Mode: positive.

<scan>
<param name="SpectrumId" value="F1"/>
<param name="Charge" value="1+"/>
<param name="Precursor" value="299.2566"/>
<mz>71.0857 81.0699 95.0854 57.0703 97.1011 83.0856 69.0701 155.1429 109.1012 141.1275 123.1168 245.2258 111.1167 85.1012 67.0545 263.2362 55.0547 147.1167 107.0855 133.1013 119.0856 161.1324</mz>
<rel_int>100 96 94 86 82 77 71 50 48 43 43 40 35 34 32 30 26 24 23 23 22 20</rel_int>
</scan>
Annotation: Ion formula C18H35O3+; adduct and structure open. Estimated probability 1.00. RT 5.7 min.
Peak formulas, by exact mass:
  263.2362 C18H31O+
  245.2258 C18H29+
  161.1324 C12H17+
  155.1429 C10H19O+
  147.1167 C11H15+
  141.1275 C9H17O+
  133.1013 C10H13+
  123.1168 C9H15+
  119.0856 C9H11+
  111.1167 C8H15+
  109.1012 C8H13+
  107.0855 C8H11+
  97.1011 C7H13+
  95.0854 C7H11+
  85.1012 C6H13+
  83.0856 C6H11+
  81.0699 C6H9+
  71.0857 C5H11+
  69.0701 C5H9+
  67.0545 C5H7+
  57.0703 C4H9+
  55.0547 C4H7+

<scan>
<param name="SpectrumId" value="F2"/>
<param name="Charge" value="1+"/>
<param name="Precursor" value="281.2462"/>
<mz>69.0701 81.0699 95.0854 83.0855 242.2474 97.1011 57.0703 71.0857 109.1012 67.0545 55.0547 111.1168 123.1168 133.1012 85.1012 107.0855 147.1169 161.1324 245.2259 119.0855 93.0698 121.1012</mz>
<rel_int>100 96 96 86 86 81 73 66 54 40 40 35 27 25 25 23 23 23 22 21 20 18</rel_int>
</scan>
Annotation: Ion formula C18H33O2+; adduct and structure open. Estimated probability 1.00. RT 5.7 min.
Peak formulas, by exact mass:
  245.2259 C18H29+
  147.1169 C11H15+
  133.1012 C10H13+
  123.1168 C9H15+
  121.1012 C9H13+
  119.0855 C9H11+
  111.1168 C8H15+
  109.1012 C8H13+
  107.0855 C8H11+
  97.1011 C7H13+
  95.0854 C7H11+
  93.0698 C7H9+
  85.1012 C6H13+
  83.0855 C6H11+
  81.0699 C6H9+
  71.0857 C5H11+
  69.0701 C5H9+
  67.0545 C5H7+
  57.0703 C4H9+
  55.0547 C4H7+

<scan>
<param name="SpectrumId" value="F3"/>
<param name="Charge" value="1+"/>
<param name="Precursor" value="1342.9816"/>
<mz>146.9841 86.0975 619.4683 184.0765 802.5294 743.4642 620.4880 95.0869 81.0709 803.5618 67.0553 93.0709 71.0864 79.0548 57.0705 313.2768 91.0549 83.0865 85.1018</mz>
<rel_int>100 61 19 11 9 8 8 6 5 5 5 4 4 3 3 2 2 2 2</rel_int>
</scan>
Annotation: Unknown. RT 5.7 min.

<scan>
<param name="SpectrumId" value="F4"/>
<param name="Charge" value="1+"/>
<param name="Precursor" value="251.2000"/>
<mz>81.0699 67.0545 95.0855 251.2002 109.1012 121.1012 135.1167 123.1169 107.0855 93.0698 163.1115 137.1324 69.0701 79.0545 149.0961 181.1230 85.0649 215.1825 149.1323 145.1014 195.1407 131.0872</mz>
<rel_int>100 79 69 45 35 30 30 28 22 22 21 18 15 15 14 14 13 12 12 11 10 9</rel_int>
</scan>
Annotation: Ion formula C16H27O2+; adduct and structure open. Estimated probability 1.00. RT 5.8 min.
Peak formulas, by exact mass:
  251.2002 precursor
  181.1230 C11H17O2+
  163.1115 C11H15O+
  149.1323 C11H17+
  149.0961 C10H13O+
  137.1324 C10H17+
  135.1167 C10H15+
  123.1169 C9H15+
  121.1012 C9H13+
  109.1012 C8H13+
  107.0855 C8H11+
  95.0855 C7H11+
  93.0698 C7H9+
  85.0649 C5H9O+
  81.0699 C6H9+
  79.0545 C6H7+
  69.0701 C5H9+
  67.0545 C5H7+

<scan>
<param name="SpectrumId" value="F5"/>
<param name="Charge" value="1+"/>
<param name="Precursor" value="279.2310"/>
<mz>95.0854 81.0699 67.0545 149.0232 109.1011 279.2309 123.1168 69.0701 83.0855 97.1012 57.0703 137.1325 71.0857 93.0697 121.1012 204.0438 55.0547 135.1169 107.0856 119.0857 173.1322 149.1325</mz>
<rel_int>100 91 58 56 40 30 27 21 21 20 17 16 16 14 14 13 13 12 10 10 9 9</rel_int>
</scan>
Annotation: Ion formula C18H31O2+; adduct and structure open. Estimated probability 1.00. RT 5.8 min.
Peak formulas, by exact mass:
  279.2309 precursor
  149.1325 C11H17+
  137.1325 C10H17+
  135.1169 C10H15+
  123.1168 C9H15+
  121.1012 C9H13+
  119.0857 C9H11+
  109.1011 C8H13+
  107.0856 C8H11+
  97.1012 C7H13+
  95.0854 C7H11+
  93.0697 C7H9+
  83.0855 C6H11+
  81.0699 C6H9+
  71.0857 C5H11+
  69.0701 C5H9+
  67.0545 C5H7+
  57.0703 C4H9+
  55.0547 C4H7+

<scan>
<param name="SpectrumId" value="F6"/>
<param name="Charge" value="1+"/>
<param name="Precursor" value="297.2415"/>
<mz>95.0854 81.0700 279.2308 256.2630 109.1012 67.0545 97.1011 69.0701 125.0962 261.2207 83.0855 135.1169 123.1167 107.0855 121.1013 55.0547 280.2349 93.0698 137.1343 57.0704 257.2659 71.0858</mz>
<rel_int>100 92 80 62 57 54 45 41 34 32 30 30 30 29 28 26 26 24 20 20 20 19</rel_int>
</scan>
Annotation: Ion formula C18H33O3+; adduct and structure open. Estimated probability 1.00. RT 5.8 min.
Peak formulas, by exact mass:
  279.2308 C18H31O2+
  261.2207 C18H29O+
  135.1169 C10H15+
  125.0962 C8H13O+
  123.1167 C9H15+
  121.1013 C9H13+
  109.1012 C8H13+
  107.0855 C8H11+
  97.1011 C7H13+
  95.0854 C7H11+
  93.0698 C7H9+
  83.0855 C6H11+
  81.0700 C6H9+
  71.0858 C5H11+
  69.0701 C5H9+
  67.0545 C5H7+
  57.0704 C4H9+
  55.0547 C4H7+

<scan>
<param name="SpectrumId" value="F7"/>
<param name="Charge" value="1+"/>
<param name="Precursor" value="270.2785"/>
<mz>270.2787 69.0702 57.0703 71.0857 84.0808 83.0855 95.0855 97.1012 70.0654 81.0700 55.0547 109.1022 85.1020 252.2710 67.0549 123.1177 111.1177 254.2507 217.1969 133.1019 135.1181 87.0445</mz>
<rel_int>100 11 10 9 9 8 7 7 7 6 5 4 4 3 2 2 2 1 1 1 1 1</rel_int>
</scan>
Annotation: Ion formula C17H36NO+; adduct and structure open. Estimated probability 1.00. RT 5.8 min.
Peak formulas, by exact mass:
  270.2787 precursor
  123.1177 C9H15+
  111.1177 C8H15+
  109.1022 C8H13+
  97.1012 C7H13+
  95.0855 C7H11+
  85.1020 C6H13+
  84.0808 C5H10N+
  83.0855 C6H11+
  81.0700 C6H9+
  71.0857 C5H11+
  70.0654 C4H8N+
  69.0702 C5H9+
  67.0549 C5H7+
  57.0703 C4H9+
  55.0547 C4H7+

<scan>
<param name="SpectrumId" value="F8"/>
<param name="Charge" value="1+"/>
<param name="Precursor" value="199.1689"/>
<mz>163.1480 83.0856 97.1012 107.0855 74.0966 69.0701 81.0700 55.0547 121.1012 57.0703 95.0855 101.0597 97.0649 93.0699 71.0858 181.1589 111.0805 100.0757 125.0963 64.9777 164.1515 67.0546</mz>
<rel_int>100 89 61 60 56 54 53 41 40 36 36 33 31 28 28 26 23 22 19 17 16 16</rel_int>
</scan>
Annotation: Ion formula C12H23O2+; adduct and structure open. Estimated probability 1.00. RT 5.9 min.
Peak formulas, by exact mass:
  181.1589 C12H21O+
  163.1480 C12H19+
  125.0963 C8H13O+
  121.1012 C9H13+
  111.0805 C7H11O+
  107.0855 C8H11+
  101.0597 C5H9O2+
  97.1012 C7H13+
  97.0649 C6H9O+
  95.0855 C7H11+
  93.0699 C7H9+
  83.0856 C6H11+
  81.0700 C6H9+
  71.0858 C5H11+
  69.0701 C5H9+
  67.0546 C5H7+
  57.0703 C4H9+
  55.0547 C4H7+
Ranked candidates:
  5-Dodecanolide, CCCCCCCC1CCCC(=O)O1 as [M+H]+, p=0.09
  3-hydroxylauric acid, CCCCCCCCCC(O)CC(=O)O as [M+H-H2O]+, p=0.06
  12-Hydroxy lauric acid, O=C(O)CCCCCCCCCCCO as [M+H-H2O]+, p=0.04
  other, p=0.81

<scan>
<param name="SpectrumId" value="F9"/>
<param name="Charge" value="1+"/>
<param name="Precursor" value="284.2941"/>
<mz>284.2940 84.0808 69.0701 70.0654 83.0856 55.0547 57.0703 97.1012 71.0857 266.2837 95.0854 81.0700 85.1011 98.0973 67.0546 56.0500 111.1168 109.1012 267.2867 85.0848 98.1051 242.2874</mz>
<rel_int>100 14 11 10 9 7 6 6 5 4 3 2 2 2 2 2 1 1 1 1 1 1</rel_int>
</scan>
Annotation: Likely formula C18H37NO ([M+H]+, ion C18H38NO+). Estimated probability 0.90. RT 5.9 min.
Peak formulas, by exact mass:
  284.2940 precursor
  266.2837 C18H36N+
  111.1168 C8H15+
  109.1012 C8H13+
  98.0973 C6H12N+
  97.1012 C7H13+
  95.0854 C7H11+
  85.1011 C6H13+
  84.0808 C5H10N+
  83.0856 C6H11+
  81.0700 C6H9+
  71.0857 C5H11+
  70.0654 C4H8N+
  69.0701 C5H9+
  67.0546 C5H7+
  57.0703 C4H9+
  56.0500 C3H6N+
  55.0547 C4H7+
Ranked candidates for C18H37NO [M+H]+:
  N-octadecylidenehydroxylamine, CCCCCCCCCCCCCCCCCC=NO, p=0.18
  other, p=0.82

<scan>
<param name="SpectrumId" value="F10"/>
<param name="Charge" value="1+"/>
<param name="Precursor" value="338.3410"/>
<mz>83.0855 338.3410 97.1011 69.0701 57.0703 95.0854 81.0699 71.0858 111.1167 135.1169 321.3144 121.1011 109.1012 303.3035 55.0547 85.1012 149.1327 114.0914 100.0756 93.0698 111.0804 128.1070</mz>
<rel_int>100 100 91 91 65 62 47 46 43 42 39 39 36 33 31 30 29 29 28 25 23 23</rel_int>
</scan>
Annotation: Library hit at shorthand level: FA 22:1 amide | C22H43NO | [M+H]+. RT 6.0 min.
Peak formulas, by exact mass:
  338.3410 precursor
  321.3144 C22H41O+
  303.3035 C22H39+
  149.1327 C11H17+
  135.1169 C10H15+
  128.1070 C7H14NO+
  121.1011 C9H13+
  114.0914 C6H12NO+
  111.1167 C8H15+
  111.0804 C7H11O+
  109.1012 C8H13+
  100.0756 C5H10NO+
  97.1011 C7H13+
  95.0854 C7H11+
  93.0698 C7H9+
  85.1012 C6H13+
  83.0855 C6H11+
  81.0699 C6H9+
  71.0858 C5H11+
  69.0701 C5H9+
  57.0703 C4H9+
  55.0547 C4H7+

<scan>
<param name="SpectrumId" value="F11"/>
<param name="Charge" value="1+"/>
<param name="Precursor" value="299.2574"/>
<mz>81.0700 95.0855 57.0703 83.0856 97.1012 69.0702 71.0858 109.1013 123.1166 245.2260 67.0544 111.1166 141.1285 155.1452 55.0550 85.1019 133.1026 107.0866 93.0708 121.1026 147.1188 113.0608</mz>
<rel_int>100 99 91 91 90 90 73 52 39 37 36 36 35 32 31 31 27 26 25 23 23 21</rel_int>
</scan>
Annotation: Likely formula C18H34O3 ([M+H]+, ion C18H35O3+). Estimated probability 0.84. RT 6.0 min.
Peak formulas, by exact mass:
  245.2260 C18H29+
  141.1285 C9H17O+
  123.1166 C9H15+
  113.0608 C6H9O2+
  111.1166 C8H15+
  109.1013 C8H13+
  107.0866 C8H11+
  97.1012 C7H13+
  95.0855 C7H11+
  93.0708 C7H9+
  85.1019 C6H13+
  83.0856 C6H11+
  81.0700 C6H9+
  71.0858 C5H11+
  69.0702 C5H9+
  67.0544 C5H7+
  57.0703 C4H9+
  55.0550 C4H7+
Ranked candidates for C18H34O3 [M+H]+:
  9-Oxooctadecanoic acid, CCCCCCCCCC(=O)CCCCCCCC(=O)O, p=0.46
  10-Oxooctadecanoic acid, CCCCCCCCC(=O)CCCCCCCCC(=O)O, p=0.05
  FA 18:1+1O, CCCCCCCCC1OC1CCCCCCCC(=O)O, p=0.04
  other, p=0.45

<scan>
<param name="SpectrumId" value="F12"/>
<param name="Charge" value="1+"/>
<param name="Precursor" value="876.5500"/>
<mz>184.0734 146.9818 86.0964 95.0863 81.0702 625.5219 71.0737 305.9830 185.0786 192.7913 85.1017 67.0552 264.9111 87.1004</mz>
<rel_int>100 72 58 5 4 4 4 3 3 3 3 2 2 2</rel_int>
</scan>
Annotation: Ion formula C50H80NNaO8P+; adduct and structure open. Another ion of the same compound would help confirm this. Estimated probability 0.90. RT 6.1 min.
Peak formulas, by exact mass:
  146.9818 C2H5NaO4P+
  95.0863 C7H11+
  86.0964 C5H12N+
  81.0702 C6H9+

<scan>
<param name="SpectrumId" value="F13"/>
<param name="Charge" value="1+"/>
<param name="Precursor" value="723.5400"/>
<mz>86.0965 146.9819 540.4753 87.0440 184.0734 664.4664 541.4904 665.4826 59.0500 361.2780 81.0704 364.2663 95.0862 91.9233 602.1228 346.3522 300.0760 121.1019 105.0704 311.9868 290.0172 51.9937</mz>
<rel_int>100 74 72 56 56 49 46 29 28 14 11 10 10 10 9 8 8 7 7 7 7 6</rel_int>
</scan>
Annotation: Likely formula C39H77N2O6P ([M+Na]+, ion C39H77N2NaO6P+). Estimated probability 0.92. RT 6.1 min.
Peak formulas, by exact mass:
  664.4664 C36H68NNaO6P+
  146.9819 C2H5NaO4P+
  121.1019 C9H13+
  105.0704 C8H9+
  95.0862 C7H11+
  87.0440 C4H7O2+
  86.0965 C5H12N+
  81.0704 C6H9+
  59.0500 C3H7O+

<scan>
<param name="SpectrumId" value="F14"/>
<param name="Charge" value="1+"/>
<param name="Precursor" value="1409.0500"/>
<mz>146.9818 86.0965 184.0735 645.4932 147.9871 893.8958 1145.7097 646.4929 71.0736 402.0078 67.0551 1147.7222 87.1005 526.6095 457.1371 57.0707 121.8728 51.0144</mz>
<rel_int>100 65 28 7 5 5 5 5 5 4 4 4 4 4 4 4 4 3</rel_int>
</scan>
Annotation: Unassigned. RT 6.1 min.

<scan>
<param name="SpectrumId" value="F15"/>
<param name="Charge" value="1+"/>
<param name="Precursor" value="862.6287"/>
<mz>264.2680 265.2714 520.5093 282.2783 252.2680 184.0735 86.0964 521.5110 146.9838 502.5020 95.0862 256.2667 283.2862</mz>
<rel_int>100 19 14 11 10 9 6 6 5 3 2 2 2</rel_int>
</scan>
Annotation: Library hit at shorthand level: Hex2Cer 18:1;O2/16:0 | C46H87NO13 | [M+H]+. RT 6.2 min.
Peak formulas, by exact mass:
  520.5093 C34H66NO2+
  502.5020 C34H64NO+
  282.2783 C18H36NO+
  264.2680 C18H34N+
  252.2680 C17H34N+
  95.0862 C7H11+

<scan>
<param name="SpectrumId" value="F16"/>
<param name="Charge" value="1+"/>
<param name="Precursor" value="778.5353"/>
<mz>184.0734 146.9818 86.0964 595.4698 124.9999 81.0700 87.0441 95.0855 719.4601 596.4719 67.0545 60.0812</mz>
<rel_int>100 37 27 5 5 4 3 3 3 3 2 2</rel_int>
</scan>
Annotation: Ion formula C42H78NNaO8P+; adduct and structure open. Estimated probability 0.97. RT 6.2 min.
Peak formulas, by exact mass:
  146.9818 C2H5NaO4P+
  86.0964 C5H12N+

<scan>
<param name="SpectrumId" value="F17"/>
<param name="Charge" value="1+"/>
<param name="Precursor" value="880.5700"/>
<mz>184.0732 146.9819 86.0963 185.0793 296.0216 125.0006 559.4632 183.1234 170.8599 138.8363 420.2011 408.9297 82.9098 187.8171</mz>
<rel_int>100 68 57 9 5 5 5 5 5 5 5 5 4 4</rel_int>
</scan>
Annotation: Unknown. RT 6.2 min.

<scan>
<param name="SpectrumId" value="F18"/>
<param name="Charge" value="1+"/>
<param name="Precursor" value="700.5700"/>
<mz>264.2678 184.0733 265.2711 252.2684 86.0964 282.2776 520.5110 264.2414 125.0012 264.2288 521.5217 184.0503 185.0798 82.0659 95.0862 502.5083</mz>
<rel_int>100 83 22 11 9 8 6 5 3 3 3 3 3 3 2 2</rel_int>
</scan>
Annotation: hexosylceramide; HexCer 18:1;O2/16:0; C40H77NO8; [M+H]+. RT 6.3 min.
Peak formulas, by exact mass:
  520.5110 C34H66NO2+
  282.2776 C18H36NO+
  264.2678 C18H34N+
  252.2684 C17H34N+

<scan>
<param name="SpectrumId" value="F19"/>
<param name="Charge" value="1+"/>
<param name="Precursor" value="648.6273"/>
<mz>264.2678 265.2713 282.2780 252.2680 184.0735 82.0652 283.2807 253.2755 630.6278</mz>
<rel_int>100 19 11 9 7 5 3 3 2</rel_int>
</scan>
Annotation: Lipid: Cer 18:1;O2/24:1 (C42H81NO3, [M+H]+). RT 6.5 min.
Peak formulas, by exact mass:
  282.2780 C18H36NO+
  264.2678 C18H34N+
  252.2680 C17H34N+
  82.0652 C5H8N+

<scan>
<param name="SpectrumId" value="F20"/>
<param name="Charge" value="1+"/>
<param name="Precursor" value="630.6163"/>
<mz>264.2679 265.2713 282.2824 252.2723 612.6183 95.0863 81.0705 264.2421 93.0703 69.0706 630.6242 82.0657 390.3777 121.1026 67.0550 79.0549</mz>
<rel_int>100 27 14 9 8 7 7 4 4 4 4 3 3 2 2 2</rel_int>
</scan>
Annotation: ceramide; Cer 18:1;O2/24:1; C42H81NO3; [M+H-H2O]+. RT 6.5 min.
Peak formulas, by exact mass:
  630.6242 precursor
  264.2679 C18H34N+
  95.0863 C7H11+
  81.0705 C6H9+

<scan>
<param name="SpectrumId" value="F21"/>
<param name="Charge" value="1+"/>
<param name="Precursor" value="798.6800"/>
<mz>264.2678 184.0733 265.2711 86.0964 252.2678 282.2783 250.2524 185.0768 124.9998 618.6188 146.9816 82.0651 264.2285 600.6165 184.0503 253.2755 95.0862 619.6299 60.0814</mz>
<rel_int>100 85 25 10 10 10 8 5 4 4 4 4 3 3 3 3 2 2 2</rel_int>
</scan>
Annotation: Lipid: HexCer 18:1;O2/23:0 (C47H91NO8, [M+H]+). RT 6.5 min.
Peak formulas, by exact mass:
  618.6188 C41H80NO2+
  282.2783 C18H36NO+
  264.2678 C18H34N+
  252.2678 C17H34N+
  250.2524 C17H32N+

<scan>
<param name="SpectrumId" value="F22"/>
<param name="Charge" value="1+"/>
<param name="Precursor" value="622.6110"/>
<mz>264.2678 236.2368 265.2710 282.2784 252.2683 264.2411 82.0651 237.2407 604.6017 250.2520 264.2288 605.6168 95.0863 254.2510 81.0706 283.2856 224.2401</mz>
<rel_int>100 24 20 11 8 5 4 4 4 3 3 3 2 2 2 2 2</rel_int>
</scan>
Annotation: Head-group and chain ions give ceramide: Cer 18:1;O2/22:0, C40H79NO3, [M+H]+. Double-bond positions are not determined. RT 6.6 min.
Peak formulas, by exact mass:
  282.2784 C18H36NO+
  264.2678 C18H34N+
  252.2683 C17H34N+
  236.2368 C16H30N+
  82.0651 C5H8N+

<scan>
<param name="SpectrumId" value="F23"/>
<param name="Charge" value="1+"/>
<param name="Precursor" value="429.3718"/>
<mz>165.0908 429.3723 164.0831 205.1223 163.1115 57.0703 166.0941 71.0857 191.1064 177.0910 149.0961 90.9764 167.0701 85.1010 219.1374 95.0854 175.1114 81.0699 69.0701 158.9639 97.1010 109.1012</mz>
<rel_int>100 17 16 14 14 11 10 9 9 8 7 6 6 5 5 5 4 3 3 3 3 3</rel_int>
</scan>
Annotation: Ion formula C29H49O2+; adduct and structure open. Estimated probability 0.98. RT 6.6 min.
Peak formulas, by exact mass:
  429.3723 precursor
  219.1374 C14H19O2+
  205.1223 C13H17O2+
  191.1064 C12H15O2+
  177.0910 C11H13O2+
  175.1114 C12H15O+
  165.0908 C10H13O2+
  164.0831 C10H12O2+•
  163.1115 C11H15O+
  149.0961 C10H13O+
  95.0854 C7H11+
  85.1010 C6H13+
  71.0857 C5H11+
  57.0703 C4H9+
Ranked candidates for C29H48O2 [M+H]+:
  Cc1c(C)c2c(c(C)c1O)CCC(C)(C=CCC(C)CCCC(C)CCCC(C)C)O2, p=0.26
  other, p=0.74

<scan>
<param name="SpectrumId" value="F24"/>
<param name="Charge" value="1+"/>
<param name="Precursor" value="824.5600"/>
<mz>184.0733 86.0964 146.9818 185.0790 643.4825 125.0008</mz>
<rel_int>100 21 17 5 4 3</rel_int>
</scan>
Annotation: Unassigned. RT 6.7 min.

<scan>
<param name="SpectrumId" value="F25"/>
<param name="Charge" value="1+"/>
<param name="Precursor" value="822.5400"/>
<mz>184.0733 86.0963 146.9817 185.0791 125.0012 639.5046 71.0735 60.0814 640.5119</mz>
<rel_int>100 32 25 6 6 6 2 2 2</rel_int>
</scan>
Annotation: Unknown. RT 6.8 min.

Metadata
Organism or sample type: Homo sapiens
Mass spectrometer: Q Exactive
Preparation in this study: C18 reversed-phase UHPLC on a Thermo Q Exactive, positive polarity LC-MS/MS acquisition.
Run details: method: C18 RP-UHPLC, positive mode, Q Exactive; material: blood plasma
Data set: ONR HumanStudy
